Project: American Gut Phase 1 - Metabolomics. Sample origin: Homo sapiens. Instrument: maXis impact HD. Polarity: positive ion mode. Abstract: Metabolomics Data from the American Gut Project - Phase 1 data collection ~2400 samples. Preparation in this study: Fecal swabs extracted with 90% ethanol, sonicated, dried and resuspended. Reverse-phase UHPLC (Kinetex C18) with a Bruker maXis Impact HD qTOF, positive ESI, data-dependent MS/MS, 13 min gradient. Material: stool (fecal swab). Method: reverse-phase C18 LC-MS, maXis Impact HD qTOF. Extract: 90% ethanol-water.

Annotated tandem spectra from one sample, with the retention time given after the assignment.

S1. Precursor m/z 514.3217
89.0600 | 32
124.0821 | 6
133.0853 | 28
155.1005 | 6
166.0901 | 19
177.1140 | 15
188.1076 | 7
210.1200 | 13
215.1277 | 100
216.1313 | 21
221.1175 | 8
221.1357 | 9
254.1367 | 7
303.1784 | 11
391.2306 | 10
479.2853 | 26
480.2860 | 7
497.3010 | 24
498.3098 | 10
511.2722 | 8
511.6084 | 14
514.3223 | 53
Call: Likely formula C23H44O11 ([M+NH4]+, ion C23H48NO11+). It comes off at 226 s.
Chance of each structure for C23H44O11 [M+NH4]+: O=C(O)CCCCCCCC(=O)OCCOCCOCCOCCOCCOCCOCCO (in silico) 20%; other 80%

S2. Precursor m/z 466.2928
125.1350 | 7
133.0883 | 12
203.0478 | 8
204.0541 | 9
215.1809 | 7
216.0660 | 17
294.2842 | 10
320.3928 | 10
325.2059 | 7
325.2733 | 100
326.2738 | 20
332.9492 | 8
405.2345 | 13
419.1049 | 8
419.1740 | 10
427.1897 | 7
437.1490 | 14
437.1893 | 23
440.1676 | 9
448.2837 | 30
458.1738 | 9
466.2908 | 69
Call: Fragment formulas: 448.2837 C22H43NO6P+, 325.2733 C20H37O3+. lysophosphatidylethanolamine; LPE 17:1; C22H44NO7P; [M+H]+. Double-bond position and branching are not determined. It comes off at 342 s.

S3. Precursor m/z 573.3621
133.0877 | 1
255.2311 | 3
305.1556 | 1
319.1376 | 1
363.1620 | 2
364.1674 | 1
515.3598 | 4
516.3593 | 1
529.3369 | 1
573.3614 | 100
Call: Likely formula C28H54O10 ([M+Na]+, ion C28H54NaO10+). It comes off at 413 s.
Chance of each structure for C28H54O10 [M+Na]+: CCCCCCCCCCCCCC(=O)OCCOCCOCCOCCOCCOCCOCC(=O)O (in silico) 22%; other 78%

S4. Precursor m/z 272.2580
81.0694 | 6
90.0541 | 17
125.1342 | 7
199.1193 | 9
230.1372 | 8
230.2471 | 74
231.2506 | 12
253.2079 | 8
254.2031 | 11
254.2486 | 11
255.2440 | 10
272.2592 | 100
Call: Assigned ions: 254.2486 C16H32NO+, 230.2471 C14H32NO+, 90.0541 C3H8NO2+. Composition C16H34NO2+; not identified further. It comes off at 360 s.

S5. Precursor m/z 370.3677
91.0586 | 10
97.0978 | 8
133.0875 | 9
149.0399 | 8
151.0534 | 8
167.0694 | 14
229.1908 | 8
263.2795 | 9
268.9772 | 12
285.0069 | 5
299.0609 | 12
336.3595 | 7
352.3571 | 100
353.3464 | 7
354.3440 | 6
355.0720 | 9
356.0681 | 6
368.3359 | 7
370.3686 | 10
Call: Composition C23H48NO2+; not identified further. It comes off at 495 s.

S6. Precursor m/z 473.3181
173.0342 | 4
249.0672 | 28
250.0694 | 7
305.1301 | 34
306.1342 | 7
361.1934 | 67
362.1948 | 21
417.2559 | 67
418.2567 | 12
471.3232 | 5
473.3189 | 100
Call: Peaks explained: 417.2559 C25H38O3P+, 361.1934 C21H30O3P+, 305.1301 C17H22O3P+, 249.0672 C13H14O3P+. Likely formula C29H45O3P ([M+H]+, ion C29H46O3P+). It comes off at 501 s.
Chance of each structure for C29H45O3P [M+H]+: CC(C)(C)c1ccc(OP(C)(=O)Oc2ccc(C(C)(C)C)cc2C(C)(C)C)c(C(C)(C)C)c1 25%; bis(2,4-ditert-butylphenyl) methyl phosphite, COP(Oc1ccc(C(C)(C)C)cc1C(C)(C)C)Oc1ccc(C(C)(C)C)cc1C(C)(C)C 14%; Cc1cc(C(C)(C)C)c(OP(O)Oc2ccc(C(C)(C)C)cc2C(C)(C)C)c(C(C)(C)C)c1 11%; other 50%

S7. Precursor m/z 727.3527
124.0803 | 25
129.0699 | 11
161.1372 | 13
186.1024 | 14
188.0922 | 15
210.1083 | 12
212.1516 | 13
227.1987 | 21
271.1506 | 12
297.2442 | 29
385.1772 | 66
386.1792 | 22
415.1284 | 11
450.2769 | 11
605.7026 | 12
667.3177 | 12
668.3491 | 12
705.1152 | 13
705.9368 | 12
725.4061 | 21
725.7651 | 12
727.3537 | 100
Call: Peaks explained: 668.3491 C38H44F2N7O2+, 212.1516 C6H19FN5O2+. Best formula C39H44F2N8O4 as [M+H]+; not identified further. It comes off at 361 s.

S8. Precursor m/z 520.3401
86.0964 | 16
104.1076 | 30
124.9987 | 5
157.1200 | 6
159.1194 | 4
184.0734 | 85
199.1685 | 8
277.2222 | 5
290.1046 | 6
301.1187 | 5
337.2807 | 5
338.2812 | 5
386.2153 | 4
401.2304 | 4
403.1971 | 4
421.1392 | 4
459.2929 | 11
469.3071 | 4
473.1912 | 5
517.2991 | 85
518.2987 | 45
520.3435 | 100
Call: Fragment formulas: 184.0734 C5H15NO4P+, 104.1076 C5H14NO+, 86.0964 C5H12N+. LPC 18:2, C26H50NO7P, [M+H]+; lysophosphatidylcholine by its class-specific fragments. The chain is known only by its carbons and double bonds. It comes off at 339 s.

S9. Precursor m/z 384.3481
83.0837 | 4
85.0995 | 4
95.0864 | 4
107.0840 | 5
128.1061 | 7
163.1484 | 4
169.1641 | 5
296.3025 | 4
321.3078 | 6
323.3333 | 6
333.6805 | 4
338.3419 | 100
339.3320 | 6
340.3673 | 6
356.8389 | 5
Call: Assigned ions: 338.3419 C22H44NO+, 163.1484 C12H19+, 128.1061 C7H14NO+. Composition C23H46NO3+; not identified further. It comes off at 460 s.

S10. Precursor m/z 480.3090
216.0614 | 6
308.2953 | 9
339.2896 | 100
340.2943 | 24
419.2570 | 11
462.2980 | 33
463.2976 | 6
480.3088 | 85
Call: Fragments: 462.2980 C23H45NO6P+, 419.2570 C21H40O6P+, 339.2896 C21H39O3+, 308.2953 C20H38NO+, 216.0614 C5H15NO6P+. LPE 18:1, C23H46NO7P, [M+H]+; lysophosphatidylethanolamine by its class-specific fragments. It comes off at 356 s.

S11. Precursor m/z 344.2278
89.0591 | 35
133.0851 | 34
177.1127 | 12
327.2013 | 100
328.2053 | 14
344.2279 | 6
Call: Assigned ions: 327.2013 C14H31O8+, 177.1127 C8H17O4+, 133.0851 C6H13O3+, 89.0591 C4H9O2+. heptaethylene glycol, OCCOCCOCCOCCOCCOCCOCCO; C14H30O8, [M+NH4]+. No standard was run. It comes off at 140 s.
Chance of each structure for C14H30O8 [M+NH4]+: heptaethylene glycol, OCCOCCOCCOCCOCCOCCOCCO 97%; other 3%

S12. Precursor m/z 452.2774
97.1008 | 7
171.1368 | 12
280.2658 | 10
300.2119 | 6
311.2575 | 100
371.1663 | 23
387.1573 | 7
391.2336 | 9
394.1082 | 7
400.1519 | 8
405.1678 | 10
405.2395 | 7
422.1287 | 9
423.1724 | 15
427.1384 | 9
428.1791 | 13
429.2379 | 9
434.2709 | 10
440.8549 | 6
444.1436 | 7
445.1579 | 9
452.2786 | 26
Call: Fragment formulas: 311.2575 C19H35O3+, 171.1368 C10H19O2+. lysophosphatidylethanolamine; LPE 16:1; C21H42NO7P; [M+H]+. The chain is known only by its carbons and double bonds. It comes off at 325 s.

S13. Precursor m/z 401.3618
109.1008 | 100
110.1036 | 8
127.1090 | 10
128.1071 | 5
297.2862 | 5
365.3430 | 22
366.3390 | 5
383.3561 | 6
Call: Composition C24H49O4+; not identified further. This ion alone may not settle the call. It comes off at 469 s.

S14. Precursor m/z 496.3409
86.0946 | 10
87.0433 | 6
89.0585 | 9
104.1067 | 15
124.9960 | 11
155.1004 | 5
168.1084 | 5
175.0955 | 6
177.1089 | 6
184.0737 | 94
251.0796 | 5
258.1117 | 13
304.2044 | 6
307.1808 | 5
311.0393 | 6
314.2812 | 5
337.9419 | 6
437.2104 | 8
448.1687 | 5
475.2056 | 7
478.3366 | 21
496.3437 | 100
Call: Peaks explained: 184.0737 C5H15NO4P+, 104.1067 C5H14NO+. lysophosphatidylcholine; LPC 16:0; C24H50NO7P; [M+H]+. It comes off at 351 s.

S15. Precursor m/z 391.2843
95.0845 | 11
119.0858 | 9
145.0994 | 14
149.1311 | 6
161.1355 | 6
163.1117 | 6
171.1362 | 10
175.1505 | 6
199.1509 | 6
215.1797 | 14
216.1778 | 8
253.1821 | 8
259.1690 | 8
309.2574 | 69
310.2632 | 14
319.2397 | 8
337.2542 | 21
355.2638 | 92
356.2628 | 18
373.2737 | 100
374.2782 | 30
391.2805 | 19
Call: [M+H]+ of C24H38O4. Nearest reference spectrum 12-Ketolithocholic acid, CC(CCC(=O)O)C1CCC2C3CCC4CC(O)CCC4(C)C3CC(=O)C12C; the fit is partial, so an isomer is as likely. It comes off at 303 s.

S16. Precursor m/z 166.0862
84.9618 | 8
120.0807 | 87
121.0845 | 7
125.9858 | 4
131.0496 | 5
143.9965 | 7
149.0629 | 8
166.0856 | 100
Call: The precursor loses CH2O2 (formic acid (or H2O + CO)) to 120.0807. Diagnostic: 120.0807 phenylalanine immonium. [M+H]+ of Phenylalanine (C9H11NO2); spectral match. c1ccccc1CC(N)C(=O)O. It comes off at 37 s.

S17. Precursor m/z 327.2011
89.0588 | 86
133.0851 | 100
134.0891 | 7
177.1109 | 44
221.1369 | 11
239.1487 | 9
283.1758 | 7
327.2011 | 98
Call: Fragment formulas: 221.1369 C10H21O5+, 177.1109 C8H17O4+, 133.0851 C6H13O3+, 89.0588 C4H9O2+. Composition C14H31O8+; not identified further. It comes off at 140 s.

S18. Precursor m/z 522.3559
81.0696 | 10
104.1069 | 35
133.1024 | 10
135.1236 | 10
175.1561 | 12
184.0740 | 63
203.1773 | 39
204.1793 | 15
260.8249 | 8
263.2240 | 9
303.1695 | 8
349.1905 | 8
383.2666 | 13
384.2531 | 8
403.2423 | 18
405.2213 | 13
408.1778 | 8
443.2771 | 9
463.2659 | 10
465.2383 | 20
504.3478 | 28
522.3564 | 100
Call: Main product ions: 184.0740 C5H15NO4P+, 104.1069 C5H14NO+, 81.0696 C6H9+. Level 3: LPC 18:1 | C26H52NO7P | [M+H]+. It comes off at 360 s.

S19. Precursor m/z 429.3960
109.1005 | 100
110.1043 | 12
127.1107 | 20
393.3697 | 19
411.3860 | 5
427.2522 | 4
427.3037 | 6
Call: Fragments: 127.1107 C8H15O+, 109.1005 C8H13+. Likely formula C26H52O4 ([M+H]+, ion C26H53O4+). Likely class: Fatty Acyls. It comes off at 501 s.

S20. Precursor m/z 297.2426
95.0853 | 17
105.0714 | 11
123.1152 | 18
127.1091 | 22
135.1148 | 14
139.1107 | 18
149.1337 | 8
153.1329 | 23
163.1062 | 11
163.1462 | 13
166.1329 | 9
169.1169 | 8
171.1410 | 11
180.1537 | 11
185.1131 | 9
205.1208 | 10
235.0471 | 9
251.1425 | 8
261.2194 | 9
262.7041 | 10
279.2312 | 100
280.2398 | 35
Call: Peaks explained: 279.2312 C18H31O2+, 139.1107 C9H15O+. Composition C18H33O3+; not identified further. It comes off at 285 s.

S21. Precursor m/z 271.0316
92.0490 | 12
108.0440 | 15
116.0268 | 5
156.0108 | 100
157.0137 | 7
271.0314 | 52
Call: Assigned ions: 156.0108 C6H6NO2S+, 108.0440 C6H6NO+, 92.0490 C6H6N+. Putatively sulfamethizole (C9H10N4O2S2, [M+H]+): Cc1nnc(NS(=O)(=O)c2ccc(N)cc2)s1. It comes off at 149 s.
